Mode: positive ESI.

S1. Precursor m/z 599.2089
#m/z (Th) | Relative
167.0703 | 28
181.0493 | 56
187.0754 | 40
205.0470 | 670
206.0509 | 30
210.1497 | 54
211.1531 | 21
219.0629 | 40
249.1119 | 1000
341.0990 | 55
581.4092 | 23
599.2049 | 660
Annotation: No confident match or formula. Retention time: 3.2 min.

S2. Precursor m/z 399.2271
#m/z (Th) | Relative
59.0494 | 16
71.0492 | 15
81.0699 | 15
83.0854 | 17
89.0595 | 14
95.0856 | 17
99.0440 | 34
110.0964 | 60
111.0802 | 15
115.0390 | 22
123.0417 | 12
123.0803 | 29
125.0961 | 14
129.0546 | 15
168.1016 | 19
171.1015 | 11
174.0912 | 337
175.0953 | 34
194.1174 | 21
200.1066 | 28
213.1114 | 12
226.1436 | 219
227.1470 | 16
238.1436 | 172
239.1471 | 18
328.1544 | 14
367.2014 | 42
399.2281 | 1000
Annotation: Tentative: Mitragynine (C23H30N2O4, [M+H]+), COc1cccc2[nH]c3c(c12)CCN1CC(CC)C(C(=COC)C(=O)OC)CC31, or a close isomer. Retention time: 4.3 min.
Peak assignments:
  110.0964 = C7H12N+
  129.0546 = C6H9O3+
  168.1016 = C9H14NO2+
  174.0912 = C11H12NO+
  194.1174 = C11H16NO2+
  200.1066 = C13H14NO+
  226.1436 = C12H20NO3+
  238.1436 = C13H20NO3+
  328.1544 = C19H22NO4+
  367.2014 = C22H27N2O3+
  399.2281 = C23H31N2O4+ precursor

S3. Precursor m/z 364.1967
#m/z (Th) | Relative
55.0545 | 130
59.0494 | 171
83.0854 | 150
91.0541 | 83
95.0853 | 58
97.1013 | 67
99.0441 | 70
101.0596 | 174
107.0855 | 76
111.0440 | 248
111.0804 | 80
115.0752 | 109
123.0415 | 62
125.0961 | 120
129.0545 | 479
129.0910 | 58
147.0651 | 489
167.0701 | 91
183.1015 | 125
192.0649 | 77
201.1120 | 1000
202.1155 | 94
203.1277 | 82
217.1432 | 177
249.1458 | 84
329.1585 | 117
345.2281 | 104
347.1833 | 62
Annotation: Ion C16H30NO8+, likely [M+NH4]+ of C16H26O8; structure open. Confidence 0.94. Retention time: 4.2 min.
Ranked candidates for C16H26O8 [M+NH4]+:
  0.15 6-[4-(5-carboxypentanoyloxy)butoxy]-6-oxohexanoic acid, O=C(O)CCCCC(=O)OCCCCOC(=O)CCCCC(=O)O
  0.05 6-[3-(5-carboxypentanoyloxy)butoxy]-6-oxohexanoic acid, CC(CCOC(=O)CCCCC(=O)O)OC(=O)CCCCC(=O)O
  0.80 something else
Peak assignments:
  55.0545 = C4H7+
  59.0494 = C3H7O+
  83.0854 = C6H11+
  91.0541 = C7H7+
  95.0853 = C7H11+
  97.1013 = C7H13+
  99.0441 = C5H7O2+
  101.0596 = C5H9O2+
  107.0855 = C8H11+
  111.0440 = C6H7O2+
  111.0804 = C7H11O+
  115.0752 = C6H11O2+
  125.0961 = C8H13O+
  129.0545 = C6H9O3+
  129.0910 = C7H13O2+
  147.0651 = C6H11O4+
  167.0701 = C9H11O3+
  183.1015 = C10H15O3+
  192.0649 = C10H10NO3+
  201.1120 = C10H17O4+
  203.1277 = C10H19O4+
  217.1432 = C11H21O4+
  329.1585 = C16H25O7+

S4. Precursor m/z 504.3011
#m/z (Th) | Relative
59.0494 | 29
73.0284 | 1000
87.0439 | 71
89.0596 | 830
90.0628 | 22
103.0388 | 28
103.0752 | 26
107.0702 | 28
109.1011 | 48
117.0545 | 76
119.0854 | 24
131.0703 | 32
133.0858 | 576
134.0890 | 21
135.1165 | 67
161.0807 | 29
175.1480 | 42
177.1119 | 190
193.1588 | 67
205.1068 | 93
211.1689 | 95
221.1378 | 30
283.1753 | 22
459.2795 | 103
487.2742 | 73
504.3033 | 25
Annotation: Ion C21H46NO12+, likely [M+NH4]+ of C21H42O12; structure open. Confidence 0.91. Retention time: 3.3 min.
Peak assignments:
  73.0284 = C3H5O2+
  87.0439 = C4H7O2+
  89.0596 = C4H9O2+
  109.1011 = C8H13+
  117.0545 = C5H9O3+
  133.0858 = C6H13O3+
  135.1165 = C10H15+
  175.1480 = C13H19+
  177.1119 = C8H17O4+
  193.1588 = C13H21O+
  205.1068 = C9H17O5+
  211.1689 = C13H23O2+
  459.2795 = C20H43O11+
  487.2742 = C21H43O12+
  504.3033 = C21H46NO12+ precursor

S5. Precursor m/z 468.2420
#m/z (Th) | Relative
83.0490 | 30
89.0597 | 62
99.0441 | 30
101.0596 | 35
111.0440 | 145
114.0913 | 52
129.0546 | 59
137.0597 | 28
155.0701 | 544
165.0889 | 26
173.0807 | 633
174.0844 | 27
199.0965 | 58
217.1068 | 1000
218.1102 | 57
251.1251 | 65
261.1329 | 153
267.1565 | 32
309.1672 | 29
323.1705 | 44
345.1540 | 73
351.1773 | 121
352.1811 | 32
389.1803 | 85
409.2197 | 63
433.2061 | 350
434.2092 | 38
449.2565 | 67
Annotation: Ion C20H38NO11+, likely [M+NH4]+ of C20H34O11; structure open. Confidence 0.95. Retention time: 3.9 min.
Ranked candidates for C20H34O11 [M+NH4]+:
  0.07 O=C(O)CCCCC(=O)OCCOCCOCCOCCOC(=O)CCCCC(=O)O
  0.05 O=C(CCCCC(=O)OCCOCCOC(=O)CCCCC(=O)OCCO)OCCO (in silico)
  0.88 something else
Peak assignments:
  89.0597 = C4H9O2+
  111.0440 = C6H7O2+
  129.0546 = C6H9O3+
  155.0701 = C8H11O3+
  173.0807 = C8H13O4+
  199.0965 = C10H15O4+
  217.1068 = C10H17O5+
  261.1329 = C12H21O6+
  323.1705 = C14H27O8+
  389.1803 = C18H29O9+
  433.2061 = C20H33O10+

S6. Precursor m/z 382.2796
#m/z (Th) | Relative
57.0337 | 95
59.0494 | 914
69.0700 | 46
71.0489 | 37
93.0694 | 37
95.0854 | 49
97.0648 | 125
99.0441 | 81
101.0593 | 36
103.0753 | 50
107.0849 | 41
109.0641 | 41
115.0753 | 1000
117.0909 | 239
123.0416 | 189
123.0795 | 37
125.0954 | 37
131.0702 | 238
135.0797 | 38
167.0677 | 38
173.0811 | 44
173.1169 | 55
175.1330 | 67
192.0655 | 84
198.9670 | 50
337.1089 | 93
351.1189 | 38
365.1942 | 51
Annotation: Ion C18H40NO7+, likely [M+NH4]+ of C18H36O7; structure open. Confidence 0.93. Retention time: 4.2 min.
Peak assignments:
  57.0337 = C3H5O+
  59.0494 = C3H7O+
  69.0700 = C5H9+
  95.0854 = C7H11+
  97.0648 = C6H9O+
  99.0441 = C5H7O2+
  103.0753 = C5H11O2+
  107.0849 = C8H11+
  109.0641 = C7H9O+
  115.0753 = C6H11O2+
  117.0909 = C6H13O2+
  131.0702 = C6H11O3+
  173.0811 = C8H13O4+
  173.1169 = C9H17O3+
  175.1330 = C9H19O3+

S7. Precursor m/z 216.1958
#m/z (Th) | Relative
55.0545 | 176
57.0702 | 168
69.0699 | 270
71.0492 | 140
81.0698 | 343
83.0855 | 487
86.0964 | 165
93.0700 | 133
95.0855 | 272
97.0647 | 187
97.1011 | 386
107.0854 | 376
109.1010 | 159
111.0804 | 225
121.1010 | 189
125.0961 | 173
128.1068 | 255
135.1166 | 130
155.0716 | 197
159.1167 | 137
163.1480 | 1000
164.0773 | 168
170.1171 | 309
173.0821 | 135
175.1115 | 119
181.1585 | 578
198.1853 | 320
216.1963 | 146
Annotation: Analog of 12-Hydroxy lauric acid (O=C(O)CCCCCCCCCCCO); mass difference -0.9840, +HN -O. (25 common, 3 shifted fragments) That gives C12H25NO2 ([M+H]+). The link is tentative. Retention time: 4.3 min.
Peak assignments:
  55.0545 = C4H7+
  57.0702 = C4H9+
  69.0699 = C5H9+
  71.0492 = C4H7O+
  81.0698 = C6H9+
  83.0855 = C6H11+
  93.0700 = C7H9+
  95.0855 = C7H11+
  97.0647 = C6H9O+
  97.1011 = C7H13+
  107.0854 = C8H11+
  109.1010 = C8H13+
  111.0804 = C7H11O+
  121.1010 = C9H13+
  128.1068 = C7H14NO+
  135.1166 = C10H15+
  163.1480 = C12H19+
  181.1585 = C12H21O+
  198.1853 = C12H24NO+
  216.1963 = C12H26NO2+ precursor

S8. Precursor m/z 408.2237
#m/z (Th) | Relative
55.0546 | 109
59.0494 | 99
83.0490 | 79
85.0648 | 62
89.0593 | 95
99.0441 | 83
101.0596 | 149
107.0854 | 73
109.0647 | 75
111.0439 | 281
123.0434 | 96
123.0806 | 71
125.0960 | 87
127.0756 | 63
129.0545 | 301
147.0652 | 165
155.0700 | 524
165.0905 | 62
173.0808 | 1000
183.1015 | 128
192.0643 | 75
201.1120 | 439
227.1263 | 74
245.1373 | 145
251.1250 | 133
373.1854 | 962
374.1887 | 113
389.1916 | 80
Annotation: Ion C18H34NO9+, likely [M+NH4]+ of C18H30O9; structure open. Confidence 0.96. Retention time: 4.2 min.
Ranked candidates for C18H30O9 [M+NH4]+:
  0.13 O=C(O)CCCCC(=O)OCCCCOC(=O)CCCCC(=O)OCCO (in silico)
  0.87 something else
Peak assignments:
  55.0546 = C4H7+
  59.0494 = C3H7O+
  83.0490 = C5H7O+
  85.0648 = C5H9O+
  89.0593 = C4H9O2+
  99.0441 = C5H7O2+
  101.0596 = C5H9O2+
  107.0854 = C8H11+
  109.0647 = C7H9O+
  111.0439 = C6H7O2+
  123.0434 = C7H7O2+
  123.0806 = C8H11O+
  125.0960 = C8H13O+
  127.0756 = C7H11O2+
  129.0545 = C6H9O3+
  147.0652 = C6H11O4+
  155.0700 = C8H11O3+
  165.0905 = C10H13O2+
  173.0808 = C8H13O4+
  183.1015 = C10H15O3+
  201.1120 = C10H17O4+
  245.1373 = C12H21O5+
  373.1854 = C18H29O8+

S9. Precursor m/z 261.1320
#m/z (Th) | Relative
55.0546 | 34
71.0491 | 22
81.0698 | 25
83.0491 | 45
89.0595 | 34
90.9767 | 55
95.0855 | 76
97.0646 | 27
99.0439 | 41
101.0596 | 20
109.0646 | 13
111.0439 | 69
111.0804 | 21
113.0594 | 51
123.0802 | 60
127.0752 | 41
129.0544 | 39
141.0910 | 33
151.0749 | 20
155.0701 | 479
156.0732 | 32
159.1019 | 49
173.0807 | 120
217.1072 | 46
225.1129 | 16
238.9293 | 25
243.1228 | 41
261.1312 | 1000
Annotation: Ion C11H18N4NaO2+; neutral C11H18N4O2, RDBE 5; structure open. Retention time: 2.6 min.
Peak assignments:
  55.0546 = C4H7+
  71.0491 = C4H7O+
  81.0698 = C6H9+
  83.0491 = C5H7O+
  95.0855 = C7H11+
  97.0646 = C6H9O+
  99.0439 = C5H7O2+
  101.0596 = C5H9O2+
  111.0439 = C6H7O2+
  111.0804 = C7H11O+
  113.0594 = C6H9O2+
  123.0802 = C8H11O+
  127.0752 = C7H11O2+
  141.0910 = C8H13O2+
  151.0749 = C9H11O2+
  155.0701 = C9H10NNa+•
  173.0807 = C9H12NNaO+•
  261.1312 = C11H18N4NaO2+ precursor

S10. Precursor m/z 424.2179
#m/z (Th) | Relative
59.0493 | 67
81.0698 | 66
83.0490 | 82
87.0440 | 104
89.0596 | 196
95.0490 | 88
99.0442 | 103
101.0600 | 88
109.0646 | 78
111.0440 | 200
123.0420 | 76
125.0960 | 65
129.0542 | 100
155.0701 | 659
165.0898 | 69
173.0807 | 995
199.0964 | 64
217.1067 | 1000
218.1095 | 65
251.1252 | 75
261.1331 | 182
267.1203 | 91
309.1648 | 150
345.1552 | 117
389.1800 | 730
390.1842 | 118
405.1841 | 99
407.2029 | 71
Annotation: Ion C18H34NO10+, likely [M+NH4]+ of C18H30O10; structure open. Likely class: Carboxylic acids and derivatives. Confidence 0.91. Retention time: 3.8 min.
Ranked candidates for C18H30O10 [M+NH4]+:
  0.47 O=C(CCCCC(=O)OCCOC(=O)CCCCC(=O)OCCO)OCCO
  0.06 O=C(O)CCCCC(=O)OCCOCCOCCOC(=O)CCCCC(=O)O
  0.47 something else
Peak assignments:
  59.0493 = C3H7O+
  81.0698 = C6H9+
  83.0490 = C5H7O+
  87.0440 = C4H7O2+
  89.0596 = C4H9O2+
  95.0490 = C6H7O+
  99.0442 = C5H7O2+
  101.0600 = C5H9O2+
  109.0646 = C7H9O+
  111.0440 = C6H7O2+
  125.0960 = C8H13O+
  129.0542 = C6H9O3+
  155.0701 = C8H11O3+
  173.0807 = C8H13O4+
  199.0964 = C10H15O4+
  217.1067 = C10H17O5+
  261.1331 = C12H21O6+
  345.1552 = C16H25O8+
  389.1800 = C18H29O9+

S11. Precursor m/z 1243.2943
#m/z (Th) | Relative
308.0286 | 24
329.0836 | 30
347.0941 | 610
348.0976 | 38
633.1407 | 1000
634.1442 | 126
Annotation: Unassigned. Retention time: 3.1 min.

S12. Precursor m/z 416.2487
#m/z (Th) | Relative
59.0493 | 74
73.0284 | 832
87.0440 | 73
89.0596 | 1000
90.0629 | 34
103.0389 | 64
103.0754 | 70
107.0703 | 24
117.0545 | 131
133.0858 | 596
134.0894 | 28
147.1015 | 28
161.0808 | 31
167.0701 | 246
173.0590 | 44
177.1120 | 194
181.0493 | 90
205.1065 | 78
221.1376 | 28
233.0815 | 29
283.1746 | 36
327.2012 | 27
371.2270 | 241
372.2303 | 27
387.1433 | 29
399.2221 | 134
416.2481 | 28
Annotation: Ion C17H38NO10+, likely [M+NH4]+ of C17H34O10; structure open. Confidence 0.93. Retention time: 3.1 min.
Ranked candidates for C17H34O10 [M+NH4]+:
  0.13 O=COCCOCCOCCOCCOCCOCCOCCOCCO (in silico)
  0.06 O=C(O)CCOCCOCCOCCOCCOCCOCCOCCO
  0.03 COC(=O)COCCOCCOCCOCCOCCOCCOCCO
  0.78 something else
Peak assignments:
  59.0493 = C3H7O+
  73.0284 = C3H5O2+
  87.0440 = C4H7O2+
  89.0596 = C4H9O2+
  103.0389 = C4H7O3+
  103.0754 = C5H11O2+
  117.0545 = C5H9O3+
  133.0858 = C6H13O3+
  167.0701 = C9H11O3+
  173.0590 = C11H9O2+
  177.1120 = C8H17O4+
  181.0493 = C9H9O4+
  205.1065 = C9H17O5+
  371.2270 = C16H35O9+
  399.2221 = C17H35O10+
  416.2481 = C17H38NO10+ precursor

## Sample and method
Source given for the study: built environment
Acquired on: Q Exactive
Study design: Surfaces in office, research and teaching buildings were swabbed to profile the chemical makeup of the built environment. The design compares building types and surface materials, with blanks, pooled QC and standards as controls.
Setting: research building
Material: linoleum surface swab
Extract: 50% ethanol
Method: C18 positive ESI Q Exactive Plus
Surface location: floor_stockroom
Title: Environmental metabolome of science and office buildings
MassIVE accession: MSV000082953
